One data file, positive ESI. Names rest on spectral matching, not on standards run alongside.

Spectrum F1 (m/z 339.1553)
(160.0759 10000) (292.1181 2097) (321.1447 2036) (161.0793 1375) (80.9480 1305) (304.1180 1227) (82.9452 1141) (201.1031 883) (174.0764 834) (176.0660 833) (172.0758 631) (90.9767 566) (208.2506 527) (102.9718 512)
Ion C16H23N2O6+, likely [M+H]+ of C16H22N2O6; structure open. Elutes at 0.4 min.
Fragment ions: 160.0759 = C10H10NO+ (C6H13NO5 lost); 172.0758 = C11H10NO+ (C5H13NO5 lost); 174.0764 = C7H12NO4+ (C9H11NO2 lost); 201.1031 = C12H13N2O+ (C4H10O5 lost); 292.1181 = C15H18NO5+ (CH5NO lost); 304.1180 = C16H18NO5+ (H2O + NH3 lost); 321.1447 = C16H21N2O5+ (H2O lost)
Chance of each structure for C16H22N2O6 [M+H]+: OCC1OC(NCCc2c[nH]c3ccc(O)cc23)C(O)C(O)C1O (in silico) 6%; Oc1ccc2[nH]cc(CCNCC3(O)OCC(O)C(O)C3O)c2c1 5%; O=CC(NCCc1c[nH]c2ccc(O)cc12)C(O)C(O)C(O)CO (in silico) 4%; Desoxyfructo-serotonin, O=C(CNCCc1c[nH]c2ccc(O)cc12)C(O)C(O)C(O)CO 3%; OCC1OC(O)C(NCCc2c[nH]c3ccc(O)cc23)C(O)C1O (in silico) 3%; not listed 79%

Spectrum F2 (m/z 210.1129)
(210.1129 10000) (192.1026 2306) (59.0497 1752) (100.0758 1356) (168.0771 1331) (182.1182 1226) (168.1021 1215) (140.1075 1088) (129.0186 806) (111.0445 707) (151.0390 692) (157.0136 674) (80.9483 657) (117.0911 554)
The ion is C11H16NO3+. Elutes at 2.2 min.
Fragment ions: 59.0497 = C3H7O+ (C8H9NO2 lost); 100.0758 = C5H10NO+ (C6H6O2 lost); 111.0445 = C6H7O2+ (C5H9NO lost); 117.0911 = C6H13O2+ (C5H3NO lost); 140.1075 = C8H14NO+ (C3H2O2 lost); 151.0390 = C8H7O3+ (C3H9N lost); 168.1021 = C9H14NO2+ (C2H2O lost); 182.1182 = C10H16NO2+ (CO lost); 192.1026 = C11H14NO2+ (H2O lost); 210.1129 = C11H16NO3+ precursor

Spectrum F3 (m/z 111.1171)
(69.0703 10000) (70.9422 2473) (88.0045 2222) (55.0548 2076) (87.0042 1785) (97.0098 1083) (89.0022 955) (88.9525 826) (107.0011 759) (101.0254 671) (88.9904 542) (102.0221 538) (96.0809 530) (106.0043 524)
The ion is C8H15+. Elutes at 2.2 min.
Fragment ions: 55.0548 = C4H7+ (C4H8 lost); 69.0703 = C5H9+ (C3H6 lost)

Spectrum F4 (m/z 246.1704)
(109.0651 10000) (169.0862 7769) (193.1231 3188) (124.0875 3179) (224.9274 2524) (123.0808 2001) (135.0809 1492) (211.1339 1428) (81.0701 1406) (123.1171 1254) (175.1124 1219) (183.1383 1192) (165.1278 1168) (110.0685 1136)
Ion C12H24NO4+, likely [M+NH4]+ of C12H20O4; structure open. Elutes at 2.9 min.
Fragment ions: 81.0701 = C6H9+ (C6H15NO4 lost); 109.0651 = C7H9O+ (C5H15NO3 lost); 123.0808 = C8H11O+ (C4H13NO3 lost); 123.1171 = C9H15+ (C3H9NO4 lost); 135.0809 = C9H11O+ (C3H13NO3 lost); 165.1278 = C11H17O+ (CH7NO3 lost); 169.0862 = C9H13O3+ (C3H11NO lost); 175.1124 = C12H15O+ (H9NO3 lost); 183.1383 = C11H19O2+ (CH5NO2 lost); 193.1231 = C12H17O2+ (2 H2O + NH3 lost); 211.1339 = C12H19O3+ (H2O + NH3 lost)

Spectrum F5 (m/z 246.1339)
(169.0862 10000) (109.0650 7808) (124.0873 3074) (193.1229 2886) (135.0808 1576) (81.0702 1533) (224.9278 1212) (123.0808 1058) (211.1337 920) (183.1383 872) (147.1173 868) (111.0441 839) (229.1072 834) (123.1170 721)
Ion C11H20NO5+, likely [M+NH4]+ of C11H16O5; structure open. Elutes at 2.9 min.
Fragment ions: 81.0702 = C6H9+ (C5H11NO5 lost); 109.0650 = C7H9O+ (C4H11NO4 lost); 111.0441 = C6H7O2+ (C5H13NO3 lost); 123.0808 = C8H11O+ (C3H9NO4 lost); 123.1170 = C9H15+ (C2H5NO5 lost); 135.0808 = C9H11O+ (C2H9NO4 lost); 169.0862 = C9H13O3+ (C2H7NO2 lost); 229.1072 = C11H17O5+ (NH3 lost)

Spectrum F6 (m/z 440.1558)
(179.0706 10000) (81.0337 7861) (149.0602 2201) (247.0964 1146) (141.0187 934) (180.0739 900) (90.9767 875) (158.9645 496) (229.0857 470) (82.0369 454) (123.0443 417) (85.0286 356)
Ion C20H26NO10+, likely [M+NH4]+ of C20H22O10; structure open. Likely class: Organooxygen compounds. Elutes at 3.1 min.
Fragment ions: 81.0337 = C5H5O+; 123.0443 = C7H7O2+; 141.0187 = C6H5O4+; 149.0602 = C9H9O2+; 179.0706 = C10H11O3+; 229.0857 = C14H13O3+; 247.0964 = C14H15O4+ (C6H11NO6 lost)

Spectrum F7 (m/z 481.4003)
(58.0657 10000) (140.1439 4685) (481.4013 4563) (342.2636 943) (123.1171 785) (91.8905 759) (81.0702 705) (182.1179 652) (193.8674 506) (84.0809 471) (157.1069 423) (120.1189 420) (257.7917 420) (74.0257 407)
Bis(2,2,6,6-tetramethyl-4-piperidyl)sebacate, C28H52N2O4, [M+H]+, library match (level 2). SMILES CC1(C)CC(OC(=O)CCCCCCCCC(=O)OC2CC(C)(C)NC(C)(C)C2)CC(C)(C)N1. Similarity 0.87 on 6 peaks. Elutes at 3.3 min.
Fragment ions: 58.0657 = C3H8N+; 81.0702 = C6H9+; 84.0809 = C5H10N+ tetrahydropyridinium (piperidine type); 123.1171 = C9H15+; 140.1439 = C9H18N+ (*C1CC(C)(C)NC(C)(C)C1); 342.2636 = C19H36NO4+ (*OC(=O)CCCCCCCCC(=O)OC1CC(C)(C)NC(C)(C)C1); 481.4013 = C28H53N2O4+ precursor

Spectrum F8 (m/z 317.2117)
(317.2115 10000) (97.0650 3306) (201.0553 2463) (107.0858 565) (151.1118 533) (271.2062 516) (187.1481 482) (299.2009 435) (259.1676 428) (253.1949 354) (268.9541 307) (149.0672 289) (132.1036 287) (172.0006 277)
The ion is C20H29O3+. Elutes at 3.8 min.
Fragment ions: 97.0650 = C6H9O+; 107.0858 = C8H11+; 151.1118 = C10H15O+ (C10H14O2 lost); 187.1481 = C14H19+ (C6H10O3 lost); 253.1949 = C19H25+ (CH2O2 + H2O lost); 271.2062 = C19H27O+ (CH2O2 lost); 299.2009 = C20H27O2+ (H2O lost); 317.2115 = C20H29O3+ precursor
Chance of each structure for C20H28O3 [M+H]+: CC12CCC(=O)C=C1CCC1C2CCC2(C)C(C(=O)O)CCC12 20%; COC1CC2C3CCC(=O)C3(C)CCC2C2(C)CCC(=O)C=C12 6%; CC1OC(=O)CC2C3CCC4=CC(=O)CCC4(C)C3CCC12C 5%; Testosterone formate, CC12CCC(=O)C=C1CCC1C2CCC2(C)C(OC=O)CCC12 5%; not listed 64%

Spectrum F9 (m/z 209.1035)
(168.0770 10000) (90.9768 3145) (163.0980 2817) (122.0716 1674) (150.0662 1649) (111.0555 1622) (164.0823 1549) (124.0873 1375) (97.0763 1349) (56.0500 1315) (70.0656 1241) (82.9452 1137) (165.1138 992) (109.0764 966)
The ion is C9H13N4O2+. Elutes at 7.4 min.
Fragment ions: 56.0500 = C3H6N+ (C6H7N3O2 lost); 70.0656 = C4H8N+ (C5H5N3O2 lost); 97.0763 = C5H9N2+ (C4H4N2O2 lost); 109.0764 = C6H9N2+ (C3H4N2O2 lost); 111.0555 = C5H7N2O+ (C4H6N2O lost); 122.0716 = C6H8N3+ (C3H5NO2 lost); 124.0873 = C6H10N3+ (C3H3NO2 lost); 150.0662 = C7H8N3O+ (C2H5NO lost); 163.0980 = C8H11N4+ (CH2O2 lost); 164.0823 = C8H10N3O+ (CH3NO lost); 165.1138 = C8H13N4+ (CO2 lost); 168.0770 = C7H10N3O2+ (C2H3N lost)

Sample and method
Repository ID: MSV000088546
